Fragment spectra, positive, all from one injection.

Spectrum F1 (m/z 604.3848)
DOMINANT: m/z 177.1274 [C12H17O+]
MAJOR: m/z 263.1638 [C16H23O3+]; 207.1018 [C12H15O3+]; 87.0440 [C4H7O2+]
TRACE: m/z 121.0646 [C8H9O+]; 254.9074; 93.9981; 303.2224; 53.9491
Assignment: [M+NH4]+ of C34H50O8: Cc1cc(CCC(=O)OCCOCCOCCOC(=O)CCc2cc(C)c(O)c(C(C)(C)C)c2)cc(C(C)(C)C)c1O, or an isomer much like it. Class: Benzene and substituted derivatives. Retention time: 637 s.
Chance of each structure for C34H50O8 [M+NH4]+: Cc1cc(CCC(=O)OCCOCCOCCOC(=O)CCc2cc(C)c(O)c(C(C)(C)C)c2)cc(C(C)(C)C)c1O, p=48%; none of these, p=52%

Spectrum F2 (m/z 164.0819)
DOMINANT: m/z 164.0818 [precursor]
MINOR: m/z 82.0289 [C4H4NO+ (loss of C4H6N2)]; 122.0713 [C6H8N3+ (loss of C2H2O)]; 123.0552 [C6H7N2O+ (loss of C2H3N)]; 100.0390; 124.0507 [C5H6N3O+ (loss of C3H4)]
TRACE: m/z 137.0713 [C7H9N2O+ (loss of HCN)]; 95.0604 [C5H7N2+ (loss of C3H3NO)]; 123.0914; 147.0556 [C8H7N2O+ (loss of NH3)]; 72.0447 [C3H6NO+ (loss of C5H4N2)]; 54.0342 [C3H4N+ (loss of C5H6N2O)]; 124.0867; 123.0659; 81.0451 [C4H5N2+ (loss of C4H5NO)]; 109.0756 [C6H9N2+ (loss of C2HNO)]; 122.0344 [C5H4N3O+ (loss of C3H6)]; 136.0863 [C7H10N3+ (loss of CO)]; 121.0757 [C7H9N2+ (loss of HNCO)]; 96.0447 [C5H6NO+ (loss of C3H4N2)]; 82.0652 [C5H8N+ (loss of C3H2N2O)]; 119.0605 [C7H7N2+ (loss of CH3NO)]; 122.8753
Assignment: The ion is C8H10N3O+. Retention time: 341 s.

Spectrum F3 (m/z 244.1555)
DOMINANT: m/z 244.1548 [precursor]
MAJOR: m/z 186.1032 [C11H12N3+ (loss of C2H6N2)]
MINOR: m/z 162.1028 [C9H12N3+ (loss of C4H6N2)]
TRACE: m/z 202.1337 [C12H16N3+ (loss of CH2N2)]; 227.1286 [C13H15N4+ (loss of NH3)]; 203.1303; 163.0985 [C8H11N4+ (loss of C5H7N)]; 161.1074 [C10H13N2+ (loss of C3H5N3)]; 226.1332; 160.0851; 109.0757 [C6H9N2+ (loss of C7H9N3)]; 124.0869 [C6H10N3+ (loss of C7H8N2)]; 76.0502
Assignment: C13H18N5+; most likely C13H17N5 as [M+H]+. No structure assigned. Retention time: 350 s.

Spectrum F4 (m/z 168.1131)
DOMINANT: m/z 168.1128 [precursor]; 109.0761 [C6H9N2+ (loss of C2H5NO)]
MAJOR: m/z 117.9595; 86.0602 [C4H8NO+ (loss of C4H6N2)]; 125.0818
MINOR: m/z 150.1025 [C8H12N3+ (loss of H2O)]; 127.0863 [C6H11N2O+ (loss of C2H3N)]; 126.1024 [C6H12N3+ (loss of C2H2O)]; 126.0772; 110.0602 [C6H8NO+ (loss of C2H6N2)]; 84.0557 [C3H6N3+ (loss of C5H8O)]; 151.0865 [C8H11N2O+ (loss of NH3)]; 59.0608 [C2H7N2+ (loss of C6H7NO)]; 144.9653; 125.1078 [C7H13N2+ (loss of HNCO)]; 135.9702; 126.0660 [C5H8N3O+ (loss of C3H6)]; 126.0857
TRACE: m/z 84.0809 [C5H10N+ (loss of C3H4N2O)]; 118.9674; 126.9552; 83.0604 [C4H7N2+ (loss of C4H7NO)]; 85.0760 [C4H9N2+ (loss of C4H5NO)]; 127.1227; 110.0962 [C7H12N+ (loss of CH2N2O)]; 150.0657; 127.0971; 97.0759 [C5H9N2+ (loss of C3H5NO)]
Assignment: The ion is C8H14N3O+. Retention time: 353 s.

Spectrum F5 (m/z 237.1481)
DOMINANT: m/z 209.1172 [C12H17O3+ (loss of C2H4)]
MAJOR: m/z 111.0441 [C6H7O2+ (loss of C8H14O)]; 153.0544 [C8H9O3+ (loss of C6H12)]; 57.0703 [C4H9+ (loss of C10H12O3)]; 191.1066 [C12H15O2+ (loss of C2H6O)]
MINOR: m/z 181.0494; 181.1217 [C11H17O2+ (loss of C3H4O)]
TRACE: m/z 90.9765; 219.1015; 155.9742; 191.1419; 125.0599 [C7H9O2+ (loss of C7H12O)]; 70.0525; 83.0860 [C6H11+ (loss of C8H10O3)]; 54.9529
Assignment: The ion is C14H21O3+. Retention time: 622 s.

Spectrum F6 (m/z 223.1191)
DOMINANT: m/z 164.0816 [C8H10N3O+ (loss of C2H5NO)]
MINOR: m/z 223.1218; 164.1182 [C9H14N3+ (loss of CHNO2)]; 181.1090 [C8H13N4O+ (loss of C2H2O)]; 121.0755 [C7H9N2+ (loss of C3H6N2O2)]; 180.1131 [C9H14N3O+ (loss of HNCO)]; 155.9751; 206.0932 [C10H12N3O2+ (loss of NH3)]
TRACE: m/z 165.0774 [C7H9N4O+ (loss of C3H6O)]; 181.0952; 177.1024; 163.0858 [C9H11N2O+ (loss of CH4N2O)]; 200.9720; 163.0985 [C8H11N4+ (loss of C2H4O2)]; 149.0709 [C8H9N2O+ (loss of C2H6N2O)]; 117.9118; 206.1287; 157.9579; 155.1261; 180.0764 [C8H10N3O2+ (loss of C2H5N)]; 72.9976; 126.9032
Assignment: Best ion formula, uncertain: C10H15N4O2+. Retention time: 343 s.

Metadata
Acquired on: Q Exactive
Sample: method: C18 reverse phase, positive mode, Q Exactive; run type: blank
Dataset: CMI - SEED - Cecum Metabolomics
